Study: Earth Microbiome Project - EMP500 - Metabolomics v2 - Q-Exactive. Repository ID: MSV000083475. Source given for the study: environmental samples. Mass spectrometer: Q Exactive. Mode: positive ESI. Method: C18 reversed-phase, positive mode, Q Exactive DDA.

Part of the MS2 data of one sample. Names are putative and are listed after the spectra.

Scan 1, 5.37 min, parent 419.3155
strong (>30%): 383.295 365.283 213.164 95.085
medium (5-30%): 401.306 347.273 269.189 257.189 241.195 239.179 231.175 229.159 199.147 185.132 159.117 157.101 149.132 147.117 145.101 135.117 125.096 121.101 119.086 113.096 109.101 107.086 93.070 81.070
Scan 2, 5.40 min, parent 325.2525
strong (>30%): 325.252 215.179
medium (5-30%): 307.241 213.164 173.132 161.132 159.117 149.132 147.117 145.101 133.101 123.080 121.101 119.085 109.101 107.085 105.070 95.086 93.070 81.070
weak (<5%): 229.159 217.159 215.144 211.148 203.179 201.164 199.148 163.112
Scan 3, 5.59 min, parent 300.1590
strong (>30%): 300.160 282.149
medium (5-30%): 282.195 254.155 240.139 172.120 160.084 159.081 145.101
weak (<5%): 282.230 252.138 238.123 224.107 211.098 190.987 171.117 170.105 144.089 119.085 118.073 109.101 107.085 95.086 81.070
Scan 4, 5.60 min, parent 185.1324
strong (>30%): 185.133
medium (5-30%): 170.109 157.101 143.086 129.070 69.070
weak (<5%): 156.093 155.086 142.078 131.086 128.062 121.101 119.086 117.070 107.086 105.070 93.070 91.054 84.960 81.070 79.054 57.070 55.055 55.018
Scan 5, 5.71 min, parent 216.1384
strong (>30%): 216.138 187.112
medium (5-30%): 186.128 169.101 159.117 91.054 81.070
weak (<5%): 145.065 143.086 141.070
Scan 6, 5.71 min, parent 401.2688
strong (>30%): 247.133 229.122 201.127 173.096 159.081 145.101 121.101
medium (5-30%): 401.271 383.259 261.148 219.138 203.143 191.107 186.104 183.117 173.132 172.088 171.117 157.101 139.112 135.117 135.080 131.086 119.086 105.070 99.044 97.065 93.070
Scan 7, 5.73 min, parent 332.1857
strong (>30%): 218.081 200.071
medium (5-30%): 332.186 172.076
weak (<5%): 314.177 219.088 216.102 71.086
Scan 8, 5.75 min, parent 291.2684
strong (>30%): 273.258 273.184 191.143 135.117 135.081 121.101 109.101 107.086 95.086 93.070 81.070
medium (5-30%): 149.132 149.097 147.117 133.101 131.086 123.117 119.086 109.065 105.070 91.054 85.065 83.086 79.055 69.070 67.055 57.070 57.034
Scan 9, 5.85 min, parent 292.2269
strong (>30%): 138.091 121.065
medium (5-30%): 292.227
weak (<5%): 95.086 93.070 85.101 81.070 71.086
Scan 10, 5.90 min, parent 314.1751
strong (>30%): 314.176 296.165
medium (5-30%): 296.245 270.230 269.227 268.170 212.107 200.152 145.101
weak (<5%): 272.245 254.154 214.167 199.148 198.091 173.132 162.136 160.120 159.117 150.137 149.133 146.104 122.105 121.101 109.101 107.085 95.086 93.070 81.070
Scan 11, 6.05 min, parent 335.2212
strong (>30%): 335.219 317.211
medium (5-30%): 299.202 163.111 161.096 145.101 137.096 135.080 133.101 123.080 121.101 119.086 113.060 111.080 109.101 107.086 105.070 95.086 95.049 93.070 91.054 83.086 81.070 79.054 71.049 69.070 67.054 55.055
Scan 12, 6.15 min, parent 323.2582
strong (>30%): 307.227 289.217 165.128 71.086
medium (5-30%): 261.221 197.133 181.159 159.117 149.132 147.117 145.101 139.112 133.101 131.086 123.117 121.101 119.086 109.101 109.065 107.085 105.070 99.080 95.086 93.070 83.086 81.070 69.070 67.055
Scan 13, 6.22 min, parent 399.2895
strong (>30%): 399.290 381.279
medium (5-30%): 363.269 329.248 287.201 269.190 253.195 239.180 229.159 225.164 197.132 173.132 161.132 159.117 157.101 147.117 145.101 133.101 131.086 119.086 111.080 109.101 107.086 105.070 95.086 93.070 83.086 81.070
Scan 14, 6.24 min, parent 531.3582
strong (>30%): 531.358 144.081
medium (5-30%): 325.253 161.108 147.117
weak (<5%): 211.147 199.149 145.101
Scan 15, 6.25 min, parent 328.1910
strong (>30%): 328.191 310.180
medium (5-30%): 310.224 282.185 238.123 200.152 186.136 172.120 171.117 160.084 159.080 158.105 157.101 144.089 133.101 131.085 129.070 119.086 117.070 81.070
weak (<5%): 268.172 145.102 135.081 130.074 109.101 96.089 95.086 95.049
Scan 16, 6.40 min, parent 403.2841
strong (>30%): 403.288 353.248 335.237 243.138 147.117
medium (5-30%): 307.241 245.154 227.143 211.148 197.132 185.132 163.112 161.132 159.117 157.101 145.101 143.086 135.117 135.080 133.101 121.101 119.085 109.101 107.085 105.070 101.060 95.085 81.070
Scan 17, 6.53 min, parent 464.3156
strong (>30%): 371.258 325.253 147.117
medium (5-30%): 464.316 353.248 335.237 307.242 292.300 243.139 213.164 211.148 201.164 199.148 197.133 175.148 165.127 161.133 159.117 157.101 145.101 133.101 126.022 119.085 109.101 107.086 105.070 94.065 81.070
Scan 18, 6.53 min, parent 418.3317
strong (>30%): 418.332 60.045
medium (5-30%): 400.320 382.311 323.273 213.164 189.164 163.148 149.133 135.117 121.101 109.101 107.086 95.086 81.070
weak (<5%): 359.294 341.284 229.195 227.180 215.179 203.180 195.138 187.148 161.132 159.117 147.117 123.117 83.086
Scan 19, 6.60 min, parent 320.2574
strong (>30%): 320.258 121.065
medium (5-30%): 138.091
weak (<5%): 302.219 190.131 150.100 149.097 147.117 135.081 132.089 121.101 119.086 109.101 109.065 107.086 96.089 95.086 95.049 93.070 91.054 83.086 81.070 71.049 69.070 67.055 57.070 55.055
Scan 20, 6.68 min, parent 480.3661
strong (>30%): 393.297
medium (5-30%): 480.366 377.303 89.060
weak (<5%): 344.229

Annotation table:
1 (419.3155): The ion is C26H43O4+. Likely class: Steroids and steroid derivatives.
Peak assignments: 401.306 C26H41O3+ loss of H2O | 383.295 C26H39O2+ loss of 2 H2O | 347.273 C26H35+ loss of H8O4 | 241.195 C18H25+ loss of C8H18O4 | 231.175 C16H23O+ loss of C10H20O3 | 229.159 C16H21O+ loss of C10H22O3 | 213.164 C16H21+ | 199.147 C15H19+ | 185.132 C14H17+ | 159.117 C12H15+ | 157.101 C12H13+ | 149.132 C11H17+ | 147.117 C11H15+ | 145.101 C11H13+ | 135.117 C10H15+ | 125.096 C8H13O+ | 121.101 C9H13+ | 119.086 C9H11+ | 113.096 C7H13O+ | 109.101 C8H13+ | 107.086 C8H11+ | 95.085 C7H11+ | 93.070 C7H9+ | 81.070 C6H9+
2 (325.2525): The ion is C23H33O+.
Peak assignments: 325.252 C23H33O+ (precursor) | 307.241 C23H31+ loss of H2O | 229.159 C16H21O+ loss of C7H12 | 215.179 C16H23+ loss of C7H10O | 213.164 C16H21+ loss of C7H12O | 211.148 C16H19+ loss of C7H14O | 203.179 C15H23+ loss of C8H10O | 201.164 C15H21+ loss of C8H12O | 199.148 C15H19+ loss of C8H14O | 173.132 C13H17+ loss of C10H16O | 163.112 C11H15O+ loss of C12H18 | 161.132 C12H17+ loss of C11H16O | 159.117 C12H15+ loss of C11H18O | 149.132 C11H17+ loss of C12H16O | 147.117 C11H15+ loss of C12H18O | 145.101 C11H13+ loss of C12H20O | 133.101 C10H13+ loss of C13H20O | 123.080 C8H11O+ | 121.101 C9H13+ | 119.085 C9H11+ | 109.101 C8H13+ | 107.085 C8H11+ | 105.070 C8H9+ | 95.086 C7H11+ | 93.070 C7H9+ | 81.070 C6H9+
3 (300.1590): Best ion formula, uncertain: C18H22NO3+.
Peak assignments: 300.160 C18H22NO3+ (precursor) | 282.149 C18H20NO2+ loss of H2O | 254.155 C17H20NO+ loss of CH2O2 | 252.138 C17H18NO+ loss of CH4O2 | 240.139 C16H18NO+ loss of C2H4O2 | 238.123 C16H16NO+ loss of C2H6O2 | 159.081 C11H11O+ loss of C7H11NO2 | 145.101 C11H13+ loss of C7H9NO3 | 119.085 C9H11+ loss of C9H11NO3 | 81.070 C6H9+
4 (185.1324): The ion is C14H17+.
Peak assignments: 185.133 C14H17+ (precursor) | 170.109 C13H14+• | 157.101 C12H13+ loss of C2H4 | 155.086 C12H11+ loss of C2H6 | 143.086 C11H11+ loss of C3H6 | 142.078 C11H10+• | 131.086 C10H11+ loss of C4H6 | 129.070 C10H9+ loss of C4H8 | 128.062 C10H8+• | 121.101 C9H13+ loss of C5H4 | 119.086 C9H11+ loss of C5H6 | 117.070 C9H9+ loss of C5H8 | 107.086 C8H11+ loss of C6H6 | 105.070 C8H9+ loss of C6H8 | 93.070 C7H9+ loss of C7H8 | 91.054 C7H7+ loss of C7H10 | 81.070 C6H9+ loss of C8H8 | 79.054 C6H7+ loss of C8H10 | 69.070 C5H9+ loss of C9H8 | 57.070 C4H9+ loss of C10H8 | 55.055 C4H7+ loss of C10H10
5 (216.1384): Likely formula C14H17NO ([M+H]+, ion C14H18NO+). Estimated probability 0.88.
Peak assignments: 216.138 C14H18NO+ (precursor) | 187.112 C13H15O+ loss of CH3N | 186.128 C13H16N+ loss of CH2O | 169.101 C13H13+ loss of CH5NO | 159.117 C12H15+ loss of C2H3NO | 91.054 C7H7+ loss of C7H11NO | 81.070 C6H9+ loss of C8H9NO
6 (401.2688): The ion is C25H37O4+. Likely class: Prenol lipids.
Peak assignments: 401.271 C25H37O4+ (precursor) | 383.259 C25H35O3+ loss of H2O | 261.148 C16H21O3+ loss of C9H16O | 247.133 C15H19O3+ loss of C10H18O | 229.122 C15H17O2+ loss of C10H20O2 | 219.138 C14H19O2+ loss of C11H18O2 | 203.143 C14H19O+ loss of C11H18O3 | 201.127 C14H17O+ | 191.107 C12H15O2+ | 183.117 C14H15+ | 173.132 C13H17+ | 173.096 C12H13O+ | 171.117 C13H15+ | 159.081 C11H11O+ | 157.101 C12H13+ | 145.101 C11H13+ | 139.112 C9H15O+ | 135.117 C10H15+ | 135.080 C9H11O+ | 131.086 C10H11+ | 121.101 C9H13+ | 119.086 C9H11+ | 105.070 C8H9+ | 99.044 C5H7O2+ | 97.065 C6H9O+ | 93.070 C7H9+
7 (332.1857): The ion is C19H26NO4+.
Peak assignments: 332.186 C19H26NO4+ (precursor) | 218.081 C12H12NO3+ loss of C7H14O | 216.102 C13H14NO2+ loss of C6H12O2 | 200.071 C12H10NO2+ loss of C7H16O2 | 172.076 C11H10NO+ loss of C8H16O3
8 (291.2684): The ion is C20H35O+.
Peak assignments: 273.258 C20H33+ loss of H2O | 191.143 C13H19O+ loss of C7H16 | 149.132 C11H17+ loss of C9H18O | 149.097 C10H13O+ loss of C10H22 | 147.117 C11H15+ loss of C9H20O | 135.117 C10H15+ loss of C10H20O | 135.081 C9H11O+ loss of C11H24 | 133.101 C10H13+ loss of C10H22O | 131.086 C10H11+ loss of C10H24O | 123.117 C9H15+ loss of C11H20O | 121.101 C9H13+ loss of C11H22O | 119.086 C9H11+ loss of C11H24O | 109.101 C8H13+ loss of C12H22O | 109.065 C7H9O+ loss of C13H26 | 107.086 C8H11+ loss of C12H24O | 105.070 C8H9+ loss of C12H26O | 95.086 C7H11+ loss of C13H24O | 93.070 C7H9+ loss of C13H26O | 91.054 C7H7+ | 85.065 C5H9O+ | 83.086 C6H11+ | 81.070 C6H9+ | 79.055 C6H7+ | 69.070 C5H9+ | 67.055 C5H7+ | 57.070 C4H9+ | 57.034 C3H5O+
9 (292.2269): Putatively N-[2-(4-hydroxyphenyl)ethyl]decanamide (C18H29NO2, [M+H]+): C(CCCCCCCC)C(=O)NCCc1ccc(O)cc1 No standard was run, so an isomer is possible. Compound class: Phenols.
Peak assignments: 292.227 C18H30NO2+ (precursor) | 138.091 C8H12NO+ loss of C10H18O | 121.065 C8H9O+ loss of C10H21NO | 95.086 C7H11+ loss of C11H19NO2 | 93.070 C7H9+ loss of C11H21NO2 | 85.101 C6H13+ | 81.070 C6H9+ | 71.086 C5H11+
10 (314.1751): The ion is C19H24NO3+. Estimated probability 0.98.
Peak assignments: 314.176 C19H24NO3+ (precursor) | 296.165 C19H22NO2+ loss of H2O | 268.170 C18H22NO+ loss of CH2O2 | 254.154 C17H20NO+ loss of C2H4O2 | 212.107 C14H14NO+ loss of C5H10O2 | 199.148 C15H19+ loss of C4H5NO3 | 198.091 C13H12NO+ loss of C6H12O2 | 159.117 C12H15+ loss of C7H9NO3 | 149.133 C11H17+ loss of C8H7NO3 | 145.101 C11H13+ loss of C8H11NO3 | 109.101 C8H13+ | 95.086 C7H11+ | 93.070 C7H9+
11 (335.2212): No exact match. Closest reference: FA 18:2;O3 ([M+H-2H2O]+ 293.2111), shifted by +42.0106 (+C2H2O). 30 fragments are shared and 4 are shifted. Ion formula C20H31O4+. Treat the relationship as a lead only.
Peak assignments: 335.219 C20H31O4+ (precursor) | 317.211 C20H29O3+ loss of H2O | 299.202 C20H27O2+ loss of 2 H2O | 163.111 C11H15O+ loss of C9H16O3 | 161.096 C11H13O+ loss of C9H18O3 | 145.101 C11H13+ loss of C9H18O4 | 137.096 C9H13O+ loss of C11H18O3 | 135.080 C9H11O+ | 133.101 C10H13+ | 123.080 C8H11O+ | 121.101 C9H13+ | 119.086 C9H11+ | 111.080 C7H11O+ | 109.101 C8H13+ | 107.086 C8H11+ | 105.070 C8H9+ | 95.086 C7H11+ | 95.049 C6H7O+ | 93.070 C7H9+ | 91.054 C7H7+ | 83.086 C6H11+ | 81.070 C6H9+ | 79.054 C6H7+ | 69.070 C5H9+ | 67.054 C5H7+ | 55.055 C4H7+
12 (323.2582): The ion is C20H35O3+. Estimated probability 1.00.
Peak assignments: 307.227 C19H31O3+ loss of CH4 | 289.217 C19H29O2+ loss of CH6O | 261.221 C18H29O+ loss of C2H6O2 | 181.159 C12H21O+ loss of C8H14O2 | 165.128 C11H17O+ loss of C9H18O2 | 159.117 C12H15+ loss of C8H20O3 | 149.132 C11H17+ loss of C9H18O3 | 147.117 C11H15+ loss of C9H20O3 | 145.101 C11H13+ loss of C9H22O3 | 139.112 C9H15O+ loss of C11H20O2 | 133.101 C10H13+ loss of C10H22O3 | 131.086 C10H11+ loss of C10H24O3 | 123.117 C9H15+ | 121.101 C9H13+ | 119.086 C9H11+ | 109.101 C8H13+ | 109.065 C7H9O+ | 107.085 C8H11+ | 105.070 C8H9+ | 99.080 C6H11O+ | 95.086 C7H11+ | 93.070 C7H9+ | 83.086 C6H11+ | 81.070 C6H9+ | 71.086 C5H11+ | 69.070 C5H9+ | 67.055 C5H7+
13 (399.2895): The ion is C26H39O3+. Likely class: Steroids and steroid derivatives. Estimated probability 1.00.
Possible structures for C26H42O5 [M+H-2H2O]+ (probability): CC=C1C(O)C2C(CC(O)C3(C)C(C(C)CCC(=O)O)CCC23)C2(C)CCC(O)CC12, p=10% | something else, p=90%
Peak assignments: 399.290 C26H39O3+ (precursor) | 381.279 C26H37O2+ loss of H2O | 363.269 C26H35O+ loss of 2 H2O | 329.248 C22H33O2+ loss of C4H6O | 287.201 C19H27O2+ loss of C7H12O | 269.190 C19H25O+ loss of C7H14O2 | 253.195 C19H25+ loss of C7H14O3 | 239.180 C18H23+ loss of C8H16O3 | 229.159 C16H21O+ loss of C10H18O2 | 225.164 C17H21+ loss of C9H18O3 | 197.132 C15H17+ | 173.132 C13H17+ | 161.132 C12H17+ | 159.117 C12H15+ | 157.101 C12H13+ | 147.117 C11H15+ | 145.101 C11H13+ | 133.101 C10H13+ | 131.086 C10H11+ | 119.086 C9H11+ | 111.080 C7H11O+ | 109.101 C8H13+ | 107.086 C8H11+ | 105.070 C8H9+ | 95.086 C7H11+ | 93.070 C7H9+ | 83.086 C6H11+ | 81.070 C6H9+
14 (531.3582): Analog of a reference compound (CC(CCC(=O)NCCc1c[nH]c2ccccc12)C1CCC2C3C(O)CC4CC(O)CCC4(C)C3CCC12C); mass difference -4.0313, -H4. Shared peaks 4, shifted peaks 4. Formula C34H46N2O3, [M+H]+. The formula is firmer than the structure.
Peak assignments: 531.358 C34H47N2O3+ (precursor) | 211.147 C16H19+ | 199.149 C15H19+ | 161.108 C10H13N2+ | 147.117 C11H15+ | 145.101 C11H13+ | 144.081 C10H10N+
15 (328.1910): The ion is C20H26NO3+. Likely class: Prenol lipids. Estimated probability 0.99.
Peak assignments: 328.191 C20H26NO3+ (precursor) | 310.180 C20H24NO2+ loss of H2O | 282.185 C19H24NO+ loss of CH2O2 | 238.123 C16H16NO+ loss of C4H10O2 | 171.117 C13H15+ loss of C7H11NO3 | 159.080 C11H11O+ loss of C9H15NO2 | 157.101 C12H13+ loss of C8H13NO3 | 145.102 C11H13+ loss of C9H13NO3 | 135.081 C9H11O+ loss of C11H15NO2 | 133.101 C10H13+ loss of C10H13NO3 | 131.085 C10H11+ loss of C10H15NO3 | 129.070 C10H9+ loss of C10H17NO3 | 119.086 C9H11+ | 117.070 C9H9+ | 95.086 C7H11+ | 81.070 C6H9+
16 (403.2841): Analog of methyl (3alpha)-3-hydroxy-12-oxocholan-24-oate (COC(=O)CCC(C)C1CCC2C3CCC4CC(O)CCC4(C)C3CC(=O)C12C); mass difference -2.0157, -H2. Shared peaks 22, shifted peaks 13. That gives C25H38O4 ([M+H]+). Treat the relationship as a lead only.
Peak assignments: 403.288 C25H39O4+ (precursor) | 353.248 C24H33O2+ loss of CH6O2 | 335.237 C24H31O+ loss of CH8O3 | 307.241 C23H31+ loss of C2H8O4 | 245.154 C16H21O2+ loss of C9H18O2 | 243.138 C16H19O2+ loss of C9H20O2 | 227.143 C16H19O+ loss of C9H20O3 | 211.148 C16H19+ loss of C9H20O4 | 197.132 C15H17+ | 185.132 C14H17+ | 161.132 C12H17+ | 159.117 C12H15+ | 157.101 C12H13+ | 147.117 C11H15+ | 145.101 C11H13+ | 143.086 C11H11+ | 135.117 C10H15+ | 133.101 C10H13+ | 121.101 C9H13+ | 119.085 C9H11+ | 109.101 C8H13+ | 107.085 C8H11+ | 105.070 C8H9+ | 95.085 C7H11+ | 81.070 C6H9+
17 (464.3156): The ion is C30H42NO3+. Likely class: Steroids and steroid derivatives. Estimated probability 0.98.
Peak assignments: 464.316 C30H42NO3+ (precursor) | 371.258 C24H35O3+ loss of C6H7N | 353.248 C24H33O2+ loss of C6H9NO | 335.237 C24H31O+ loss of C6H11NO2 | 325.253 C23H33O+ loss of C7H9NO2 | 307.242 C23H31+ loss of C7H11NO3 | 243.139 C16H19O2+ | 213.164 C16H21+ | 211.148 C16H19+ | 201.164 C15H21+ | 199.148 C15H19+ | 197.133 C15H17+ | 175.148 C13H19+ | 165.127 C11H17O+ | 161.133 C12H17+ | 159.117 C12H15+ | 157.101 C12H13+ | 147.117 C11H15+ | 145.101 C11H13+ | 133.101 C10H13+ | 119.085 C9H11+ | 109.101 C8H13+ | 107.086 C8H11+ | 105.070 C8H9+ | 94.065 C6H8N+ | 81.070 C6H9+
18 (418.3317): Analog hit: Lithocholyl Ethanolamine | CC(CCC(=O)NCCO)C1CCC2C3CCC4CC(O)CCC4(C)C3CCC12C | [M+H]+ | delta -2.0157 | -H2. (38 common, 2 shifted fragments) Formula C26H43NO3, [M+H]+. Likely change: two fewer hydrogens (one more ring or double bond). Treat the relationship as a lead only.
Peak assignments: 418.332 C26H44NO3+ (precursor) | 400.320 C26H42NO2+ loss of H2O | 341.284 C24H37O+ loss of C2H7NO2 | 323.273 C24H35+ loss of C2H9NO3 | 229.195 C17H25+ loss of C9H19NO3 | 227.180 C17H23+ loss of C9H21NO3 | 215.179 C16H23+ | 213.164 C16H21+ | 203.180 C15H23+ | 189.164 C14H21+ | 187.148 C14H19+ | 163.148 C12H19+ | 161.132 C12H17+ | 159.117 C12H15+ | 149.133 C11H17+ | 147.117 C11H15+ | 135.117 C10H15+ | 123.117 C9H15+ | 121.101 C9H13+ | 109.101 C8H13+ | 107.086 C8H11+ | 95.086 C7H11+ | 83.086 C6H11+ | 81.070 C6H9+ | 60.045 C2H6NO+
19 (320.2574): Level 3: C20H33NO2 | [M+H]+ | CCCCCCCCCCCC(=O)NCCc1ccc(O)cc1 or isomer The spectrum does not place double bonds or branches.
Peak assignments: 320.258 C20H34NO2+ (precursor) | 138.091 C8H12NO+ loss of C12H22O | 121.065 C8H9O+ loss of C12H25NO | 109.101 C8H13+ | 95.086 C7H11+ | 93.070 C7H9+ | 91.054 C7H7+ | 83.086 C6H11+ | 81.070 C6H9+ | 67.055 C5H7+ | 57.070 C4H9+
20 (480.3661): The ion is C26H51NNaO5+. Another ion of the same compound would help confirm this. Estimated probability 0.90.
Peak assignments: 480.366 C26H51NNaO5+ (precursor) | 393.297 C22H42NaO4+ loss of C4H9NO | 377.303 C22H42NaO3+ loss of C4H9NO2
